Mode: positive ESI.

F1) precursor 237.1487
(163.1118 100) (C11H15O+ (loss of C3H6O2))
(151.1118 38) (C10H15O+ (loss of C4H6O2))
(237.1480 33) (precursor)
(177.1275 30) (C12H17O+ (loss of C2H4O2))
(205.1225 29) (C13H17O2+ (loss of CH4O))
(107.0856 28) (C8H11+ (loss of C6H10O3))
(81.0700 27) (C6H9+ (loss of C8H12O3))
(127.1117 27) (C8H15O+ (loss of C6H6O2))
(121.1012 27)
(109.0649 27) (C7H9O+ (loss of C7H12O2))
(145.1013 26) (C11H13+ (loss of C3H8O3))
(159.1170 25) (C12H15+ (loss of C2H6O3))
(133.1013 25) (C10H13+ (loss of C4H8O3))
(219.1382 23) (C14H19O2+ (loss of H2O))
(95.0856 23) (C7H11+ (loss of C7H10O3))
(109.1012 22) (C8H13+ (loss of C6H8O3))
(191.1431 22) (C13H19O+ (loss of CH2O2))
(93.0699 20) (C7H9+ (loss of C7H12O3))
(219.1738 18)
(119.0856 15) (C9H11+ (loss of C5H10O3))
(105.0699 15) (C8H9+ (loss of C6H12O3))
(135.1170 15) (C10H15+ (loss of C4H6O3))
(173.1328 14) (C13H17+ (loss of CH2O2 + H2O))
(135.0804 14) (C9H11O+ (loss of C5H10O2))
(131.0856 13) (C10H11+ (loss of C4H10O3))
(137.0963 11) (C9H13O+ (loss of C5H8O2))
(123.0804 11) (C8H11O+ (loss of C6H10O2))
(123.1169 11) (C9H15+ (loss of C5H6O3))
(201.1635 11)
(121.0650 11) (C8H9O+ (loss of C6H12O2))
(79.0544 9) (C6H7+ (loss of C8H14O3))
(111.0805 9) (C7H11O+ (loss of C7H10O2))
(163.1480 9) (C12H19+ (loss of C2H2O3))
(161.1324 9) (C12H17+ (loss of C2H4O3))
(155.1066 9) (C9H15O2+ (loss of C5H6O))
(149.0962 8) (C10H13O+ (loss of C4H8O2))
Call: Ion formula C14H21O3+; adduct and structure open. Observed at 544 s.

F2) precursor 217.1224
(111.0441 100) (C6H7O2+ (loss of C8H10))
(171.1169 70) (C13H15+ (loss of CH2O2))
(217.1226 68) (precursor)
(157.1013 65) (C12H13+ (loss of C2H4O2))
(199.1118 40) (C14H15O+ (loss of H2O))
(189.1275 40) (C13H17O+ (loss of CO))
(156.0936 17) (C12H12+•)
(175.1118 16) (C12H15O+ (loss of C2H2O))
(131.0856 12) (C10H11+ (loss of C4H6O2))
(83.0493 11) (C5H7O+ (loss of C9H10O))
(173.1325 9) (C13H17+ (loss of CO2))
(77.0058 9)
(142.0777 8)
(143.0856 7) (C11H11+ (loss of C3H6O2))
(97.1012 6) (C7H13+ (loss of C7H4O2))
(119.0855 6) (C9H11+ (loss of C5H6O2))
(159.0807 6) (C11H11O+ (loss of C3H6O))
(91.0214 4)
(111.1169 4)
(133.0648 4) (C9H9O+ (loss of C5H8O))
(145.1013 4) (C11H13+ (loss of C3H4O2))
(147.1168 4) (C11H15+ (loss of C3H2O2))
(161.0964 4) (C11H13O+ (loss of C3H4O))
(133.1012 4)
(83.0857 4)
(159.1170 4)
(129.0697 3)
(202.0984 3)
(199.1491 3)
(107.0856 3)
(173.0964 3)
(85.1012 3)
(105.0701 2)
(105.0370 2)
(155.0703 2)
(173.0809 2)
Call: Ion formula C14H17O2+; adduct and structure open. Observed at 545 s.

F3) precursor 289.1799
(289.1797 100) (precursor)
(149.0598 81) (C9H9O2+ (loss of C9H16O))
(271.1693 58) (C18H23O2+ (loss of H2O))
(191.1067 26) (C12H15O2+ (loss of C6H10O))
(149.0961 13) (C10H13O+ (loss of C8H12O2))
(121.1012 13)
(189.1274 12) (C13H17O+ (loss of C5H8O2))
(177.0911 11) (C11H13O2+ (loss of C7H12O))
(229.1591 8) (C16H21O+ (loss of C2H4O2))
(109.0648 7) (C7H9O+ (loss of C11H16O2))
(147.0805 7) (C10H11O+ (loss of C8H14O2))
(151.0755 7) (C9H11O2+ (loss of C9H14O))
(192.1145 7)
(173.0963 7) (C12H13O+ (loss of C6H12O2))
(213.1276 6) (C15H17O+ (loss of C3H8O2))
(187.1118 6) (C13H15O+ (loss of C5H10O2))
(145.1012 6) (C11H13+ (loss of C7H12O3))
(107.0856 5) (C8H11+ (loss of C10H14O3))
(121.0649 5) (C8H9O+ (loss of C10H16O2))
(93.0699 5) (C7H9+ (loss of C11H16O3))
(119.0855 4) (C9H11+ (loss of C9H14O3))
(231.1381 4) (C15H19O2+ (loss of C3H6O))
(95.0856 4) (C7H11+ (loss of C11H14O3))
(171.1169 4) (C13H15+ (loss of C5H10O3))
(159.1171 4) (C12H15+ (loss of C6H10O3))
(135.0804 4) (C9H11O+ (loss of C9H14O2))
(91.0542 4) (C7H7+ (loss of C11H18O3))
(123.0806 3) (C8H11O+ (loss of C10H14O2))
(109.1012 3) (C8H13+ (loss of C10H12O3))
(161.0962 3) (C11H13O+ (loss of C7H12O2))
(81.0701 3)
(95.0492 3)
(133.1012 3)
(105.0699 3)
(211.1122 3)
(253.1585 3)
Call: Ion formula C18H25O3+; adduct and structure open. Observed at 545 s.

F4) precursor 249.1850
(249.1850 100) (precursor)
(189.1638 29) (C14H21+ (loss of C2H4O2))
(203.1795 26) (C15H23+ (loss of CH2O2))
(163.1482 24) (C12H19+ (loss of C4H6O2))
(147.1169 24) (C11H15+ (loss of C5H10O2))
(133.1012 19) (C10H13+ (loss of C6H12O2))
(221.1902 18) (C15H25O+ (loss of CO))
(161.1326 15) (C12H17+ (loss of C4H8O2))
(107.0856 13) (C8H11+ (loss of C8H14O2))
(177.1638 13) (C13H21+ (loss of C3H4O2))
(213.1638 12) (C16H21+ (loss of 2 H2O))
(95.0856 11) (C7H11+ (loss of C9H14O2))
(231.1744 10) (C16H23O+ (loss of H2O))
(121.1012 10)
(207.1744 7) (C14H23O+ (loss of C2H2O))
(119.0856 7) (C9H11+ (loss of C7H14O2))
(165.1274 7) (C11H17O+ (loss of C5H8O))
(109.1012 6) (C8H13+ (loss of C8H12O2))
(149.1326 6) (C11H17+ (loss of C5H8O2))
(81.0700 6) (C6H9+ (loss of C10H16O2))
(135.1167 5) (C10H15+ (loss of C6H10O2))
(123.1168 4) (C9H15+ (loss of C7H10O2))
(173.1326 4) (C13H17+ (loss of C3H8O2))
(93.0700 3) (C7H9+ (loss of C9H16O2))
(191.1431 3) (C13H19O+ (loss of C3H6O))
(179.1431 3) (C12H19O+ (loss of C4H6O))
(105.0699 3) (C8H9+ (loss of C8H16O2))
(171.1169 2) (C13H15+ (loss of C3H10O2))
(83.0856 2) (C6H11+ (loss of C10H14O2))
(189.1283 2) (C13H17O+ (loss of C3H8O))
(137.1325 2) (C10H17+ (loss of C6H8O2))
(85.0649 2) (C5H9O+ (loss of C11H16O))
(145.1013 2) (C11H13+ (loss of C5H12O2))
(179.1793 2) (C13H23+ (loss of C3H2O2))
(151.1118 2) (C10H15O+ (loss of C6H10O))
(175.1119 2) (C12H15O+ (loss of C4H10O))
Call: Ion formula C16H25O2+; adduct and structure open. Observed at 546 s.

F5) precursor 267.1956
(249.1849 100) (C16H25O2+ (loss of H2O))
(189.1638 19) (C14H21+ (loss of C2H6O3))
(203.1795 17) (C15H23+ (loss of CH2O2 + H2O))
(147.1168 15) (C11H15+ (loss of C5H12O3))
(163.1481 15) (C12H19+ (loss of C4H8O3))
(221.1901 14) (C15H25O+ (loss of CH2O2))
(133.1012 12) (C10H13+ (loss of C6H14O3))
(161.1325 10) (C12H17+ (loss of C4H10O3))
(177.1637 8) (C13H21+ (loss of C3H6O3))
(213.1638 7) (C16H21+ (loss of 3 H2O))
(107.0855 7) (C8H11+ (loss of C8H16O3))
(95.0855 7) (C7H11+ (loss of C9H16O3))
(235.1330 7)
(231.1744 7) (C16H23O+ (loss of 2 H2O))
(121.1012 6)
(207.1743 6) (C14H23O+ (loss of C2H4O2))
(119.0855 5) (C9H11+ (loss of C7H16O3))
(165.1273 4)
(109.1012 4) (C8H13+ (loss of C8H14O3))
(81.0700 4) (C6H9+ (loss of C10H18O3))
(149.1325 4) (C11H17+ (loss of C5H10O3))
(175.1118 3)
(207.1383 3)
(135.1168 3) (C10H15+ (loss of C6H12O3))
(93.0699 3) (C7H9+ (loss of C9H18O3))
(173.1326 3) (C13H17+ (loss of C3H10O3))
(189.1277 3)
(123.1168 2) (C9H15+ (loss of C7H12O3))
(191.1430 2)
(171.1168 2) (C13H15+ (loss of C3H12O3))
(179.1431 2)
(101.0598 2)
(105.0699 2) (C8H9+ (loss of C8H18O3))
Call: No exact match. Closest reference: 12,15-dihydroxy-7-methyl-8-oxabicyclo[11.3.0]hexadeca-2,10-dien-9-one, CC1CCCC=CC2CC(O)CC2C(O)C=CC(=O)O1 ([M+H-H2O]+ 263.1642), shifted by +4.0313 (+H4). Ion formula C16H27O3+. The formula is firmer than the structure. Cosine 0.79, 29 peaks. Observed at 547 s.

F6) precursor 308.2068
(117.0547 100) (C5H9O3+ (loss of C9H21NO3))
(105.0336 49) (C7H5O+)
(125.0962 31) (C8H13O+ (loss of C6H17NO5))
(97.1013 17) (C7H13+)
(157.1225 16) (C9H17O2+ (loss of C5H13NO4))
(135.0653 11) (C5H11O4+ (loss of C9H19NO2))
(248.1367 6)
(230.1260 6)
(103.0390 5) (C4H7O3+)
(83.0857 4) (C6H11+)
(107.0857 3)
(95.0492 3)
(81.0701 2)
(169.1227 2)
Call: Likely formula C14H26O6 ([M+NH4]+, ion C14H30NO6+). Observed at 548 s.

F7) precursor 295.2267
(295.2271 100) (precursor)
(277.2165 95) (C18H29O2+ (loss of H2O))
(232.1415 71)
(260.1365 61)
(278.1471 54)
(95.0856 42) (C7H11+)
(81.0701 40) (C6H9+)
(121.1012 40)
(107.0856 37) (C8H11+ (loss of C10H20O3))
(93.0700 36) (C7H9+)
(109.1013 34) (C8H13+ (loss of C10H18O3))
(149.0234 32)
(277.1804 30)
(151.1119 29) (C10H15O+ (loss of C8H16O2))
(119.0856 29) (C9H11+ (loss of C9H20O3))
(133.1013 28) (C10H13+ (loss of C8H18O3))
(242.1257 25)
(123.0805 23) (C8H11O+ (loss of C10H20O2))
(149.0963 23) (C10H13O+ (loss of C8H18O2))
(79.0545 23) (C6H7+)
(95.0492 21) (C6H7O+)
(263.1643 21)
(137.0962 21) (C9H13O+ (loss of C9H18O2))
(147.1169 21) (C11H15+ (loss of C7H16O3))
(105.0698 20) (C8H9+ (loss of C10H22O3))
(135.1169 20) (C10H15+ (loss of C8H16O3))
(161.1327 19) (C12H17+ (loss of C6H14O3))
(109.0650 19) (C7H9O+ (loss of C11H22O2))
(165.0911 19) (C10H13O2+ (loss of C8H18O))
(259.1694 19)
(99.0805 18) (C6H11O+ (loss of C12H20O2))
(97.0648 18) (C6H9O+ (loss of C12H22O2))
(163.1120 18) (C11H15O+ (loss of C7H16O2))
(125.0963 18) (C8H13O+ (loss of C10H18O2))
(145.1013 17) (C11H13+ (loss of C7H18O3))
(83.0494 16) (C5H7O+)
Call: Ion formula C18H31O3+; adduct and structure open. Observed at 550 s.

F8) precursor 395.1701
(115.0754 100) (C6H11O2+)
(149.0234 97) (C8H5O3+)
(263.0915 34) (C14H15O5+ (loss of C6H12O3))
(97.0648 14) (C6H9O+)
Call: Likely formula C20H26O8 ([M+H]+, ion C20H27O8+). Observed at 551 s.
Candidates for C20H26O8 [M+H]+, with the chance of each: 0.11 6-[2-(5-carboxypentoxycarbonyl)benzoyl]oxyhexanoic acid, O=C(O)CCCCCOC(=O)c1ccccc1C(=O)OCCCCCC(=O)O; 0.08 CC1(C)OCC(COC(=O)c2ccccc2C(=O)OCC2COC(C)(C)O2)O1; 0.81 none of these

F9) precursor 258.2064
(226.1803 100) (C13H24NO2+ (loss of CH4O))
(180.1747 23) (C12H22N+ (loss of C2H6O3))
(163.1482 21) (C12H19+ (loss of C2H9NO3))
(208.1696 11) (C13H22NO+ (loss of CH6O2))
(181.1588 10) (C12H21O+ (loss of C2H7NO2))
(81.0701 10) (C6H9+ (loss of C8H19NO3))
(173.1326 9) (C13H17+ (loss of CH11NO3))
(95.0856 8) (C7H11+ (loss of C7H17NO3))
(107.0856 7) (C8H11+ (loss of C6H17NO3))
(121.1012 7)
(83.0857 7) (C6H11+ (loss of C8H17NO3))
(97.1013 5) (C7H13+ (loss of C7H15NO3))
(93.0700 4)
(198.1853 3)
(223.1694 3)
(131.0856 3)
(111.0806 3)
(97.0649 3)
(135.1168 3)
(109.1012 2)
(241.1797 2)
(191.1433 2)
Call: Ion formula C14H28NO3+; adduct and structure open. Observed at 552 s.

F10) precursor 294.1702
(231.1380 100) (C15H19O2+ (loss of CH5NO2))
(259.1329 95) (C16H19O3+ (loss of H2O + NH3))
(277.1434 95) (C16H21O4+ (loss of NH3))
(241.1223 33) (C16H17O2+ (loss of 2 H2O + NH3))
(165.0910 21) (C10H13O2+ (loss of C6H11NO2))
(215.1068 19) (C14H15O2+ (loss of C2H9NO2))
(189.0909 17) (C12H13O2+ (loss of C4H11NO2))
(217.1223 15) (C14H17O2+ (loss of C2H7NO2))
(203.1066 12) (C13H15O2+ (loss of C3H9NO2))
(213.1274 11) (C15H17O+ (loss of CH7NO3))
(189.1272 8) (C13H17O+ (loss of C3H7NO3))
(139.0753 8) (C8H11O2+ (loss of C8H13NO2))
(151.0754 7) (C9H11O2+ (loss of C7H13NO2))
(226.0989 5)
(249.1121 5) (C14H17O4+ (loss of C2H7N))
(203.1429 5) (C14H19O+ (loss of C2H5NO3))
(93.0699 5) (C7H9+)
(177.0910 4) (C11H13O2+ (loss of C5H11NO2))
(185.1325 4) (C14H17+ (loss of C2H7NO4))
(199.1117 4)
(223.1119 4)
(175.1116 4)
(244.1095 3)
(175.0754 3)
(187.1117 3)
(216.1146 3)
(195.1169 3)
(217.0891 3)
(149.0960 2)
(171.1379 2)
(202.0988 2)
Call: Likely formula C16H20O4 ([M+NH4]+, ion C16H24NO4+). Observed at 552 s.
Candidates for C16H20O4 [M+NH4]+, with the chance of each: 0.24 CC1=C(C)C(=O)C(CCC2(C)CCC(=O)O2)=C(C)C1=O; 0.16 CC(=CCC1=C(C)C(=O)C(C)=C(C)C1=O)CCC(=O)O; 0.60 none of these

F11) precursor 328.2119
(275.1643 100) (C17H23O3+ (loss of 2 H2O + NH3))
(293.1750 70) (C17H25O4+ (loss of H2O + NH3))
(229.1589 56) (C16H21O+ (loss of CH9NO4))
(311.1855 38) (C17H27O5+ (loss of NH3))
(247.1694 35) (C16H23O2+ (loss of CH7NO3))
(149.0962 34) (C10H13O+ (loss of C7H17NO4))
(257.1537 27) (C17H21O2+ (loss of H9NO3))
(201.1638 21)
(191.1067 14)
(219.1020 12)
(215.1433 11) (C15H19O+ (loss of C2H11NO4))
(265.1800 10) (C16H25O3+ (loss of CH5NO2))
(107.0855 10) (C8H11+)
(233.1175 9)
(231.1745 7)
(187.1481 7)
(159.1170 6) (C12H15+ (loss of C5H15NO5))
(199.1481 6)
(165.0910 6) (C10H13O2+ (loss of C7H17NO3))
(233.1535 6) (C15H21O2+ (loss of C2H9NO3))
(121.1012 5)
(175.1118 5) (C12H15O+ (loss of C5H15NO4))
(161.1326 5) (C12H17+ (loss of C5H13NO5))
(145.1012 5) (C11H13+ (loss of C6H17NO5))
(133.1013 5) (C10H13+ (loss of C7H17NO5))
(189.1275 5)
(187.1119 5)
(213.1637 4)
(95.0855 4) (C7H11+)
(279.1589 4)
(119.0854 4) (C9H11+)
(203.1797 4)
(249.1851 4)
(163.1116 4) (C11H15O+ (loss of C6H15NO4))
(141.0910 3)
(173.0963 3) (C12H13O+ (loss of C5H17NO4))
Call: Level 3: related to the [M+NH4]+ ion of Isolactarorufin, CC1(C)CC2C(C1)C(C)(O)C13CC1(COC3=O)C2O, with +C2H4O (+44.0262 Da). Likely C17H26O5, observed as [M+NH4]+. The formula is firmer than the structure. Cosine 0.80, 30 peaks. Observed at 552 s.

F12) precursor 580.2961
(83.0493 100) (C5H7O+)
(221.1538 68) (C14H21O2+)
(101.0598 34) (C5H9O2+)
(155.0703 33) (C8H11O3+)
(169.0861 31) (C9H13O3+)
(239.1643 26) (C14H23O3+)
(87.0442 23) (C4H7O2+)
(193.1589 23) (C13H21O+)
(253.1799 16) (C15H25O3+)
(173.0813 9) (C8H13O4+)
(273.1334 9) (C13H21O6+)
(187.0968 8) (C9H15O4+)
(95.0857 7) (C7H11+)
(81.0701 7) (C6H9+)
(113.0962 6) (C7H13O+)
(177.1272 5) (C12H17O+)
(259.1165 5)
(109.0649 5) (C7H9O+)
(123.0803 5) (C8H11O+)
(85.1014 5) (C6H13+)
(121.1012 4)
(109.1012 4) (C8H13+)
(155.1062 4) (C9H15O2+)
(97.0650 4) (C6H9O+)
(141.0909 4) (C8H13O2+)
(99.0805 4) (C6H11O+)
(119.0853 4)
(125.0598 4)
(203.1433 4)
(183.1018 4)
(105.0696 4)
(107.0856 4)
(133.1016 4)
(291.1446 4)
(161.1332 4)
(149.0958 4)
Call: Likely formula C26H42O13 ([M+NH4]+, ion C26H46NO13+). Observed at 556 s.

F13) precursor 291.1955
(273.1850 100) (C18H25O2+ (loss of H2O))
(291.1953 42) (precursor)
(231.1743 29) (C16H23O+ (loss of C2H4O2))
(255.1745 18) (C18H23O+ (loss of 2 H2O))
(175.1118 17) (C12H15O+ (loss of C6H12O2))
(231.1386 15) (C15H19O2+ (loss of C3H8O))
(229.1587 14) (C16H21O+ (loss of C2H6O2))
(133.1012 12) (C10H13+ (loss of C8H14O3))
(95.0855 12) (C7H11+ (loss of C11H16O3))
(203.1433 11) (C14H19O+ (loss of C4H8O2))
(213.1636 11) (C16H21+ (loss of C2H6O3))
(171.1170 11) (C13H15+ (loss of C5H12O3))
(107.0856 10) (C8H11+ (loss of C10H16O3))
(119.0856 10) (C9H11+ (loss of C9H16O3))
(273.1502 8)
(145.1012 8) (C11H13+ (loss of C7H14O3))
(189.1273 8) (C13H17O+ (loss of C5H10O2))
(215.1434 7) (C15H19O+ (loss of C3H8O2))
(211.1481 7) (C16H19+ (loss of C2H8O3))
(81.0700 7) (C6H9+)
(109.1013 7) (C8H13+ (loss of C10H14O3))
(147.1169 7) (C11H15+ (loss of C7H12O3))
(121.1012 7)
(157.1012 7) (C12H13+ (loss of C6H14O3))
(227.1790 6) (C17H23+ (loss of CH2O2 + H2O))
(161.0962 6) (C11H13O+ (loss of C7H14O2))
(149.0962 6) (C10H13O+ (loss of C8H14O2))
(135.0805 6) (C9H11O+ (loss of C9H16O2))
(159.1170 6) (C12H15+ (loss of C6H12O3))
(95.0493 6) (C6H7O+ (loss of C12H20O2))
(213.1286 6)
(161.1328 6) (C12H17+ (loss of C6H10O3))
(93.0699 6) (C7H9+ (loss of C11H18O3))
(173.1324 6) (C13H17+ (loss of C5H10O3))
(105.0700 6) (C8H9+ (loss of C10H18O3))
(109.0649 6) (C7H9O+ (loss of C11H18O2))
Call: Likely formula C18H26O3 ([M+H]+, ion C18H27O3+). Observed at 556 s.

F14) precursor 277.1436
(149.0235 100) (C8H5O3+ (loss of C8H16O))
(231.1382 45) (C15H19O2+ (loss of CH2O2))
(259.1333 39) (C16H19O3+ (loss of H2O))
(277.1443 26) (precursor)
(189.0910 25) (C12H13O2+ (loss of C4H8O2))
(105.0699 24) (C8H9+ (loss of C8H12O4))
(131.0856 19) (C10H11+ (loss of C6H10O4))
(217.1229 19) (C14H17O2+ (loss of C2H4O2))
(107.0856 19) (C8H11+ (loss of C8H10O4))
(241.1225 19) (C16H17O2+ (loss of 2 H2O))
(149.0963 18) (C10H13O+ (loss of C6H8O3))
(235.1693 16)
(161.0962 15) (C11H13O+ (loss of C5H8O3))
(93.0700 15) (C7H9+ (loss of C9H12O4))
(259.1694 15)
(259.0341 15)
(203.1066 14) (C13H15O2+ (loss of C3H6O2))
(119.0856 13) (C9H11+ (loss of C7H10O4))
(111.1169 13) (C8H15+ (loss of C8H6O4))
(121.1013 13)
(245.1540 13)
(145.1014 13) (C11H13+ (loss of C5H8O4))
(159.1170 13) (C12H15+ (loss of C4H6O4))
(217.1585 12)
(95.0492 12) (C6H7O+ (loss of C10H14O3))
(95.0856 12) (C7H11+ (loss of C9H10O4))
(157.1013 12) (C12H13+ (loss of C4H8O4))
(133.1011 12) (C10H13+ (loss of C6H8O4))
(165.0912 11) (C10H13O2+ (loss of C6H8O2))
(213.1275 11) (C15H17O+ (loss of CH2O2 + H2O))
(189.1272 11) (C13H17O+ (loss of C3H4O3))
(171.1172 10) (C13H15+ (loss of C3H6O4))
(135.0805 10) (C9H11O+ (loss of C7H10O3))
(185.1326 10) (C14H17+ (loss of C2H4O4))
(81.0700 10) (C6H9+ (loss of C10H12O4))
(175.1117 10) (C12H15O+ (loss of C4H6O3))
Call: Ion formula C16H21O4+; adduct and structure open. Observed at 556 s.

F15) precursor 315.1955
(315.1961 100) (precursor)
(297.1854 81) (C20H25O2+ (loss of H2O))
(95.0856 39) (C7H11+)
(119.0856 34) (C9H11+ (loss of C11H16O3))
(81.0701 32) (C6H9+)
(145.1013 32) (C11H13+ (loss of C9H14O3))
(109.1012 30) (C8H13+)
(121.1012 29)
(107.0855 28) (C8H11+)
(93.0699 26) (C7H9+)
(105.0699 26) (C8H9+)
(159.1169 25) (C12H15+ (loss of C8H12O3))
(157.1013 25) (C12H13+ (loss of C8H14O3))
(133.1013 24) (C10H13+ (loss of C10H14O3))
(131.0856 24) (C10H11+ (loss of C10H16O3))
(269.1904 24) (C19H25O+ (loss of CH2O2))
(171.1168 22) (C13H15+ (loss of C7H12O3))
(173.1325 20) (C13H17+ (loss of C7H10O3))
(297.1490 18)
(143.0857 18) (C11H11+ (loss of C9H16O3))
(209.1331 18) (C16H17+ (loss of C4H10O3))
(137.0961 17) (C9H13O+ (loss of C11H14O2))
(121.0648 17) (C8H9O+ (loss of C12H18O2))
(109.0648 17) (C7H9O+)
(161.0959 16) (C11H13O+ (loss of C9H14O2))
(195.1168 16) (C15H15+ (loss of C5H12O3))
(183.1169 16) (C14H15+ (loss of C6H12O3))
(135.0805 16) (C9H11O+ (loss of C11H16O2))
(123.0806 16) (C8H11O+ (loss of C12H16O2))
(149.0963 16) (C10H13O+ (loss of C10H14O2))
(185.1325 15) (C14H17+ (loss of C6H10O3))
(187.1125 15) (C13H15O+ (loss of C7H12O2))
(197.1330 15) (C15H17+ (loss of C5H10O3))
(255.1377 14) (C17H19O2+ (loss of C3H8O))
(269.1544 14) (C18H21O2+ (loss of C2H6O))
(135.1167 14) (C10H15+ (loss of C10H12O3))
Call: Ion formula C20H27O3+; adduct and structure open. Observed at 556 s.

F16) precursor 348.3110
(348.3119 100) (precursor)
(118.0863 41) (C5H12NO2+)
(162.1126 15) (C7H16NO3+ (loss of C12H26O))
(331.1899 11)
(88.0758 8) (C4H10NO+)
(144.1017 5) (C7H14NO2+)
(313.1772 5)
(95.0856 5) (C7H11+)
(270.1570 5)
(171.1169 4)
(330.3020 4)
(149.0961 4) (C10H13O+ (loss of C9H29NO3))
(121.1013 4)
(285.1839 4)
(119.0857 4) (C9H11+)
(143.0703 4) (C7H11O3+)
(81.0702 4) (C6H9+)
(107.0857 4) (C8H11+)
(111.0441 3) (C6H7O2+)
(312.1694 3)
(133.1011 3) (C10H13+)
(97.0648 3) (C6H9O+)
(93.0698 3) (C7H9+)
(129.0547 3) (C6H9O3+)
(83.0494 3) (C5H7O+)
(109.1010 3) (C8H13+)
(271.1689 3)
(155.1066 2) (C9H15O2+ (loss of C10H27NO2))
(120.0557 2)
(147.1163 2) (C11H15+)
(125.0962 2) (C8H13O+)
(105.0698 2) (C8H9+)
(123.0804 2) (C8H11O+)
(95.0493 2) (C6H7O+)
(330.1779 2)
(145.1014 2) (C11H13+)
Call: Likely formula C19H41NO4 ([M+H]+, ion C19H42NO4+). Observed at 557 s.
Candidates for C19H41NO4 [M+H]+, with the chance of each: 0.22 1-[bis(2-hydroxyethyl)amino]-3-dodecoxypropan-2-ol, CCCCCCCCCCCCOCC(O)CN(CCO)CCO; 0.78 none of these

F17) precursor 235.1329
(235.1329 100) (precursor)
(175.1118 60) (C12H15O+ (loss of C2H4O2))
(85.0285 33) (C4H5O2+ (loss of C10H14O))
(133.1012 15) (C10H13+ (loss of C4H6O3))
(189.1275 14) (C13H17O+ (loss of CH2O2))
(119.0856 11) (C9H11+ (loss of C5H8O3))
(147.1168 10) (C11H15+ (loss of C3H4O3))
(217.1587 10)
(161.0961 9) (C11H13O+ (loss of C3H6O2))
(149.0962 9) (C10H13O+ (loss of C4H6O2))
(217.1231 8) (C14H17O2+ (loss of H2O))
(105.0700 8) (C8H9+ (loss of C6H10O3))
(107.0855 7) (C8H11+ (loss of C6H8O3))
(151.1117 7) (C10H15O+ (loss of C4H4O2))
(175.1473 6)
(189.1637 6)
(207.1380 6) (C13H19O2+ (loss of CO))
(161.1325 6) (C12H17+ (loss of C2H2O3))
(157.1013 6) (C12H13+ (loss of C2H6O3))
(93.0699 5) (C7H9+ (loss of C7H10O3))
(121.1012 5)
(171.1169 5) (C13H15+ (loss of CH2O2 + H2O))
(95.0855 5) (C7H11+ (loss of C7H8O3))
(135.0802 5) (C9H11O+ (loss of C5H8O2))
(109.1013 5) (C8H13+ (loss of C6H6O3))
(81.0700 5) (C6H9+ (loss of C8H10O3))
(109.0649 4) (C7H9O+ (loss of C7H10O2))
(165.0911 4) (C10H13O2+ (loss of C4H6O))
(147.0805 4) (C10H11O+ (loss of C4H8O2))
(159.1170 4) (C12H15+ (loss of C2H4O3))
(145.1012 4) (C11H13+ (loss of C3H6O3))
(143.0854 4) (C11H11+ (loss of C3H8O3))
(99.0439 4) (C5H7O2+ (loss of C9H12O))
(131.0855 4) (C10H11+ (loss of C4H8O3))
(179.1064 3) (C11H15O2+ (loss of C3H4O))
(199.1479 3)
Call: Ion formula C14H19O3+; adduct and structure open. Observed at 558 s.

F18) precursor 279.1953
(247.1693 100) (C16H23O2+ (loss of CH4O))
(201.1637 25) (C15H21+ (loss of C2H6O3))
(145.1012 22) (C11H13+ (loss of C6H14O3))
(159.1168 22) (C12H15+ (loss of C5H12O3))
(205.1586 16) (C14H21O+ (loss of C3H6O2))
(191.1066 14) (C12H15O2+ (loss of C5H12O))
(279.1955 11) (precursor)
(205.1225 9) (C13H17O2+ (loss of C4H10O))
(219.1743 7) (C15H23O+ (loss of C2H4O2))
(131.0855 5) (C10H11+ (loss of C7H16O3))
(112.9998 4)
(261.1487 4)
(119.0855 4)
(163.1118 4)
(177.0910 3)
(173.1325 3)
(107.0855 3)
(133.1012 3)
(121.1011 2)
(93.0698 2)
(105.0699 2)
(95.0855 2)
(147.1168 2)
Call: Ion formula C17H27O3+; adduct and structure open. Observed at 558 s.

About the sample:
Source given for the study: environmental samples
Mass spectrometer: Q Exactive
Preparation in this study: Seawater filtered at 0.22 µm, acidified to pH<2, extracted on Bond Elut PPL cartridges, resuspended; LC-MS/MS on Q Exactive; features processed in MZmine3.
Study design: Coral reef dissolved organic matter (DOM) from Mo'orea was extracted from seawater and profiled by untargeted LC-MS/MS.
Method: Q Exactive LC-MS/MS, PPL extract
Setting: coral reef, Mo'orea
Material: seawater DOM (PPL extract)
Study: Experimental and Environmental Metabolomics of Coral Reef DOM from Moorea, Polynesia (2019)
